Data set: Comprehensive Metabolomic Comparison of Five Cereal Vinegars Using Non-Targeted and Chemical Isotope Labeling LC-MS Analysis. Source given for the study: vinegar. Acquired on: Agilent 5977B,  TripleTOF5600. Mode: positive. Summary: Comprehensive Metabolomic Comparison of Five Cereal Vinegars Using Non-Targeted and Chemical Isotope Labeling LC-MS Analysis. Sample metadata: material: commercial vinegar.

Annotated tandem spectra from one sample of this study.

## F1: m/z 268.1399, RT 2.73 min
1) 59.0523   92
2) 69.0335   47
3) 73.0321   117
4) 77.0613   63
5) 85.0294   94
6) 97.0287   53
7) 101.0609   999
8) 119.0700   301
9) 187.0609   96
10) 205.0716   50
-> Likely formula C10H18O7 ([M+NH4]+, ion C10H22NO7+).

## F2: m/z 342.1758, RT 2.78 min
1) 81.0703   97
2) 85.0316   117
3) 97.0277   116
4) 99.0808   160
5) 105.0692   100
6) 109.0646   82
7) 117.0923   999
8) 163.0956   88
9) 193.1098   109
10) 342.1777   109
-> Likely formula C13H24O9 ([M+NH4]+, ion C13H28NO9+).

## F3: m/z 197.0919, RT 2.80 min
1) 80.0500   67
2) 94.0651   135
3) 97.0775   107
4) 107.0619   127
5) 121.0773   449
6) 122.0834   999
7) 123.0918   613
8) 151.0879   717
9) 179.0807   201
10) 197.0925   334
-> Likely formula C9H12N2O3 ([M+H]+, ion C9H13N2O3+). Likely class: Diazines.
Chance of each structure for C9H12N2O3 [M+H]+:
Cc1ncc(CC(O)C(=O)O)c(C)n1 (in silico) (0.11)
not listed (0.89)

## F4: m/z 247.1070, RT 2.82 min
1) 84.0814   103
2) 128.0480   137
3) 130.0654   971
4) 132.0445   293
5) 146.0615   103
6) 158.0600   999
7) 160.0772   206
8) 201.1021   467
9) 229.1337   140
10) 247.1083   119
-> Composition C13H15N2O3+; not identified further. Likely class: Carboxylic acids and derivatives.

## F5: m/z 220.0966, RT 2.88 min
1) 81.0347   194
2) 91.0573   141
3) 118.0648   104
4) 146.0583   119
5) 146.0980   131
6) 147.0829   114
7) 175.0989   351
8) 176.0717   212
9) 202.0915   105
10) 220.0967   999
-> Composition C12H14NO3+; not identified further.

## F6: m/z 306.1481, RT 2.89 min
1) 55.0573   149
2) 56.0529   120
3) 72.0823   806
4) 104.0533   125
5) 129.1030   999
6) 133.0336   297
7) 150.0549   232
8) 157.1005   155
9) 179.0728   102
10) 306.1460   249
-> Likely formula C12H23N3O4S ([M+H]+, ion C12H24N3O4S+). Likely class: Carboxylic acids and derivatives.
Chance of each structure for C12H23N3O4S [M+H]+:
Val-Gly-Met, CSCCC(NC(=O)CNC(=O)C(N)C(C)C)C(=O)O (0.23)
Gly-Val-Met, CSCCC(NC(=O)C(NC(=O)CN)C(C)C)C(=O)O (0.10)
not listed (0.67)

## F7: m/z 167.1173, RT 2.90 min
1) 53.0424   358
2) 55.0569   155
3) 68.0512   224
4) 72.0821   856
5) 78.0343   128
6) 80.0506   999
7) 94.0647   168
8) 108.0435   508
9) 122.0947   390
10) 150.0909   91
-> Likely formula C9H14N2O ([M+H]+, ion C9H15N2O+).

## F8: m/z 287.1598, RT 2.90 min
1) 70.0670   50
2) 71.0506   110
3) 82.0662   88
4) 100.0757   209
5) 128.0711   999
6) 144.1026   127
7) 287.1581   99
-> Composition C13H23N2O5+; not identified further. Likely class: Carboxylic acids and derivatives.

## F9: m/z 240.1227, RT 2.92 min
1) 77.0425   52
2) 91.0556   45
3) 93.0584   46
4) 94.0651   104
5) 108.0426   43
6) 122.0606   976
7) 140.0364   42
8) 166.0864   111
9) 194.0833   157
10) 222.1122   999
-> Likely formula C12H17NO4 ([M+H]+, ion C12H18NO4+).

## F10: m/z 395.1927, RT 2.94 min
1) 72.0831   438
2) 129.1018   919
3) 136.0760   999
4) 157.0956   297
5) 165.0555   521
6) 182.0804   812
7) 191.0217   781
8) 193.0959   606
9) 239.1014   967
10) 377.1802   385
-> Likely formula C18H26N4O6 ([M+H]+, ion C18H27N4O6+). Likely class: Polypeptides.
Chance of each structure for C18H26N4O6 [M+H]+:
CC(C)C(NC(=O)CN)C(=O)NCC(=O)NC(Cc1ccc(O)cc1)C(=O)O (in silico) (0.14)
not listed (0.86)

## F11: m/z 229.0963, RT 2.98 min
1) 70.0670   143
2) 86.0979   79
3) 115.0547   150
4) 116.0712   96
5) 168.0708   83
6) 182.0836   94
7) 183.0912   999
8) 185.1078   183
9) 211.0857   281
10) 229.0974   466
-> Likely formula C13H12N2O2 ([M+H]+, ion C13H13N2O2+).

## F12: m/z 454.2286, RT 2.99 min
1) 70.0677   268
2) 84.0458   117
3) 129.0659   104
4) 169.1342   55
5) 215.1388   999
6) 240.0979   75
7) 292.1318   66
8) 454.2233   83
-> Likely formula C20H31N5O7 ([M+H]+, ion C20H32N5O7+). Likely class: Polypeptides.
Chance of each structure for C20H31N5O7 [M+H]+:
CC(C)C(NC(=O)C1CCCN1C(=O)C(CCC(N)=O)NC(=O)C1CCC(=O)N1)C(=O)O (in silico) (0.14)
not listed (0.86)

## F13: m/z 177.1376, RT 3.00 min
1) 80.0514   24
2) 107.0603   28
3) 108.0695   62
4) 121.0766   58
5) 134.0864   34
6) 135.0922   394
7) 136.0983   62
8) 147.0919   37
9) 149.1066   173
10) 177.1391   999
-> Likely formula C11H16N2 ([M+H]+, ion C11H17N2+).
Chance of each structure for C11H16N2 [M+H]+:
1,2,3,4,6,7,8,9-octahydropyrido[1,2-a]benzimidazole, C1CCc2c(nc3n2CCCC3)C1 (0.19)
not listed (0.81)

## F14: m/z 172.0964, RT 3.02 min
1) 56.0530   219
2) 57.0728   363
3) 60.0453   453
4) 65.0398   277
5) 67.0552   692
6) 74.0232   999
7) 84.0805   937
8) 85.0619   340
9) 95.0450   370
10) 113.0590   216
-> Likely formula C8H13NO3 ([M+H]+, ion C8H14NO3+). Likely class: Carboxylic acids and derivatives.

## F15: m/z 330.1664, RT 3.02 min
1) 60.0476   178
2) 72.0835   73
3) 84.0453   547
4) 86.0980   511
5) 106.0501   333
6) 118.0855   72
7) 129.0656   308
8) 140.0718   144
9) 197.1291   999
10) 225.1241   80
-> Composition C14H24N3O6+; not identified further.
Chance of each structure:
Glu-Ile-Ser, CCC(C)C(NC(=O)C(N)CCC(=O)O)C(=O)NC(CO)C(=O)O as [M+H-H2O]+ (0.09)
CCC(C)C(NC(=O)C1CCC(=O)N1)C(=O)NC(CO)C(=O)O as [M+H]+ (in silico) (0.06)
not listed (0.85)

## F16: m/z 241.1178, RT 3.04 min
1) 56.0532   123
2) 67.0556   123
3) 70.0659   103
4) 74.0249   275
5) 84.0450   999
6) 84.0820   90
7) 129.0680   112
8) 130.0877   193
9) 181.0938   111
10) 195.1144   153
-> Composition C11H17N2O4+; not identified further. Likely class: Carboxylic acids and derivatives.

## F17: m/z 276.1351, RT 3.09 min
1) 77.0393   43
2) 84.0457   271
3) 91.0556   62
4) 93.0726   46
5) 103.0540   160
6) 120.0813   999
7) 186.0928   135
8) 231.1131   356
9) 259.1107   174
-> Composition C14H18N3O3+; not identified further. Likely class: Carboxylic acids and derivatives.
Chance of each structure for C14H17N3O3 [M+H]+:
Cyclo(S-Phe-S-Gln), NC(=O)CCC1NC(=O)C(Cc2ccccc2)NC1=O (0.30)
not listed (0.70)

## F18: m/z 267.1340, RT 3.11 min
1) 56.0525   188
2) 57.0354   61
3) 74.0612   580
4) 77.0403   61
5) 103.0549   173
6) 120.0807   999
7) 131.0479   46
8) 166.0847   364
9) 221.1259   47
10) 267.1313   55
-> Composition C13H19N2O4+; not identified further. Likely class: Carboxylic acids and derivatives.

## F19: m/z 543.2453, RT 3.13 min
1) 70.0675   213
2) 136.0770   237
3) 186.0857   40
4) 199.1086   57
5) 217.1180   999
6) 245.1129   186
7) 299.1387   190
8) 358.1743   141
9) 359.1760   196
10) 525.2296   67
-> Likely formula C27H34N4O8 ([M+H]+, ion C27H35N4O8+). Likely class: Polypeptides.
Chance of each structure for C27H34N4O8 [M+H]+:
CC(O)C(NC(=O)C1CCCN1C(=O)C(Cc1ccc(O)cc1)NC(=O)C(N)Cc1ccc(O)cc1)C(=O)O (in silico) (0.14)
not listed (0.86)

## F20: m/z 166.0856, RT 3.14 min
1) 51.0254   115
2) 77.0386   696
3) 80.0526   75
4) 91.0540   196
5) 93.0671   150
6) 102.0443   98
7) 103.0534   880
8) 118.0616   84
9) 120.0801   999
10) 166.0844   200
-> Composition C9H12NO2+; not identified further. May be an in-source fragment of F18.

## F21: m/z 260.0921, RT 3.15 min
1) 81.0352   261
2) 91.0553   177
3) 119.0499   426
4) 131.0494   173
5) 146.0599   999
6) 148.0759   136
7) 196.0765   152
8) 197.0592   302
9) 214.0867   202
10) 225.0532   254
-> Likely formula C14H13NO4 ([M+H]+, ion C14H14NO4+).

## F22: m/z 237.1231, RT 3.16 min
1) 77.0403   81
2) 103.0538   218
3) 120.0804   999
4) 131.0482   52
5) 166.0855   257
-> Likely formula C12H16N2O3 ([M+H]+, ion C12H17N2O3+). Likely class: Carboxylic acids and derivatives.
Chance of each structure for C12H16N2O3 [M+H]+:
2-(ethylcarbamoylamino)-3-phenylpropanoic acid, CCNC(=O)NC(Cc1ccccc1)C(=O)O (0.14)
Ala-phe, CC(N)C(=O)NC(Cc1ccccc1)C(=O)O (0.11)
beta-Ala-Phe, NCCC(=O)NC(Cc1ccccc1)C(=O)O (0.05)
not listed (0.70)

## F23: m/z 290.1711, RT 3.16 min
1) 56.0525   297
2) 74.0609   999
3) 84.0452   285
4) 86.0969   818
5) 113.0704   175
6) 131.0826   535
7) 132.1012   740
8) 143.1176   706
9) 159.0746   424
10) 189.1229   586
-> Likely formula C12H23N3O5 ([M+H]+, ion C12H24N3O5+). Likely class: Carboxylic acids and derivatives.
Chance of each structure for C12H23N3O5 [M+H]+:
Thr-Gly-Leu, CC(C)CC(NC(=O)CNC(=O)C(N)C(C)O)C(=O)O (0.29)
Thr-Gly-Ile, CCC(C)C(NC(=O)CNC(=O)C(N)C(C)O)C(=O)O (0.13)
not listed (0.58)

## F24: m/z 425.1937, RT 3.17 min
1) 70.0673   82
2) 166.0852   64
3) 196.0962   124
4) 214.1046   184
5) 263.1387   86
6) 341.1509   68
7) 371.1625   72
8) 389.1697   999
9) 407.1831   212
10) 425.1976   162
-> Likely formula C20H28N2O8 ([M+H]+, ion C20H29N2O8+). Likely class: Carboxylic acids and derivatives.
Chance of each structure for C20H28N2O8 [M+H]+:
O=C(O)C(Cc1ccccc1)NC(=O)C1CCCN1CC(=O)C(O)C(O)C(O)CO (in silico) (0.10)
O=C(O)C(Cc1ccccc1)NC(=O)C1CCCN1CC1(O)OC(CO)C(O)C1O (in silico) (0.09)
not listed (0.81)

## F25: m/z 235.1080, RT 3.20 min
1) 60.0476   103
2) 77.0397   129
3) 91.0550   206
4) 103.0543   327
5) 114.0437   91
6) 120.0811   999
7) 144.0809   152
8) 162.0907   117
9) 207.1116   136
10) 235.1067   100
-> Likely formula C12H14N2O3 ([M+H]+, ion C12H15N2O3+). Likely class: Carboxylic acids and derivatives.
Chance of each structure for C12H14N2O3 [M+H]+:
CYCLO(-PHE-SER), O=C1NC(Cc2ccccc2)C(=O)NC1CO (0.33)
6-benzyl-3-hydroxy-3-methylpiperazine-2,5-dione, CC1(O)NC(=O)C(Cc2ccccc2)NC1=O (0.06)
NC(CO)C1=NC(Cc2ccccc2)C(=O)O1 (in silico) (0.03)
not listed (0.58)

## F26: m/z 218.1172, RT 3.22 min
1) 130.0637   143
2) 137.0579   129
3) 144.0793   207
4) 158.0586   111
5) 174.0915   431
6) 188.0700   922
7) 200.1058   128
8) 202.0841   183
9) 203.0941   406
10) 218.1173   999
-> Composition C13H16NO2+; not identified further. This ion alone may not settle the call.

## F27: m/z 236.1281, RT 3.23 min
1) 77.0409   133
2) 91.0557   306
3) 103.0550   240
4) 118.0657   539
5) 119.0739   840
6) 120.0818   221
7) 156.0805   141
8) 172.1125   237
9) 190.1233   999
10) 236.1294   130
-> Likely formula C13H17NO3 ([M+H]+, ion C13H18NO3+). Likely class: Carboxylic acids and derivatives.

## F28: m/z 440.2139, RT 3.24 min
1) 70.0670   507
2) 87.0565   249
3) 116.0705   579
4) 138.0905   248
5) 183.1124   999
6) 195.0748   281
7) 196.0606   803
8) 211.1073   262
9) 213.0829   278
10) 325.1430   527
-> Likely formula C19H29N5O7 ([M+H]+, ion C19H30N5O7+).
Chance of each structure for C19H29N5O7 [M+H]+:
CC(C)C(NC(=O)C1CCC(=O)N1)C(=O)NC(CC(N)=O)C(=O)N1CCCC1C(=O)O (in silico) (0.10)
not listed (0.90)

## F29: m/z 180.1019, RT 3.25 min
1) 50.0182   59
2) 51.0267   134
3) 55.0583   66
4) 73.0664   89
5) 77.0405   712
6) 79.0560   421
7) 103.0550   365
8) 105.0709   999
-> Composition C10H14NO2+; not identified further. This ion alone may not settle the call.

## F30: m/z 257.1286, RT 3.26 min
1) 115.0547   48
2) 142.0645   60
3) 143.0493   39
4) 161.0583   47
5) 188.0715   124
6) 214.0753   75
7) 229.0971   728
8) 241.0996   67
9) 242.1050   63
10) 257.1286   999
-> Composition C15H17N2O2+; not identified further.

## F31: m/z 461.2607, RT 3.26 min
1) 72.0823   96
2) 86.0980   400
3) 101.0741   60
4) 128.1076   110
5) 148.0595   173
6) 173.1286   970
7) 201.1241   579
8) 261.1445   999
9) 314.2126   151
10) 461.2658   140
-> Likely formula C20H36N4O8 ([M+H]+, ion C20H37N4O8+).

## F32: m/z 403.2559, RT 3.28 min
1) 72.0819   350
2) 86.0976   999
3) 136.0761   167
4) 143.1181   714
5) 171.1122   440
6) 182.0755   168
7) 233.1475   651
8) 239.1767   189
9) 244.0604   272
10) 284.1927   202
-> Likely formula C18H34N4O6 ([M+H]+, ion C18H35N4O6+). Likely class: Polypeptides.

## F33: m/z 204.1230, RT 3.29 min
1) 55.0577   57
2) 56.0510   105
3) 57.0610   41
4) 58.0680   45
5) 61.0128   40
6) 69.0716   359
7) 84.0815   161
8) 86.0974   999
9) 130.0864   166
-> Composition C9H18NO4+; not identified further. Likely class: Carboxylic acids and derivatives.

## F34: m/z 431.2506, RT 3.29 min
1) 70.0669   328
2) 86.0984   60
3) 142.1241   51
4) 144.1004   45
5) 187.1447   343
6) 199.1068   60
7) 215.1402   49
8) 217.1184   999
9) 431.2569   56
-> Likely formula C19H34N4O7 ([M+H]+, ion C19H35N4O7+). Likely class: Polypeptides.
Chance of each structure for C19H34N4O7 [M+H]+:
CCC(C)C(N)C(=O)NC(C(=O)N1CCCC1C(=O)NC(C(=O)O)C(C)O)C(C)O (in silico) (0.20)
not listed (0.80)

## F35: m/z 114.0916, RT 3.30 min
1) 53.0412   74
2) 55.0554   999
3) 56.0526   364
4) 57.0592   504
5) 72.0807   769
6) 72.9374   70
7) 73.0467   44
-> Composition C6H12NO+; not identified further.

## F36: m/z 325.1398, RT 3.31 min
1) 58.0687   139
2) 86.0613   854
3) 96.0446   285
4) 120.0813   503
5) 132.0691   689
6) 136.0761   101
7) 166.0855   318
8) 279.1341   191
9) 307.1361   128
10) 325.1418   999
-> Likely formula C15H20N2O6 ([M+H]+, ion C15H21N2O6+). Likely class: Carboxylic acids and derivatives.

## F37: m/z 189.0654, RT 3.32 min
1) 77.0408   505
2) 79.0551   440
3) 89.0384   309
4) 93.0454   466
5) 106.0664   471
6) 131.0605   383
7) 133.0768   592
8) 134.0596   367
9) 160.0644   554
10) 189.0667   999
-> Likely formula C10H8N2O2 ([M+H]+, ion C10H9N2O2+).

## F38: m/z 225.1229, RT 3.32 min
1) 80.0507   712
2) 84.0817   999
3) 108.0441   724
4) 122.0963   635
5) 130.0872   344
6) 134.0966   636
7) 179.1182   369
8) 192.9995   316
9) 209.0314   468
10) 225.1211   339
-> Likely formula C11H16N2O3 ([M+H]+, ion C11H17N2O3+). Likely class: Carboxylic acids and derivatives.
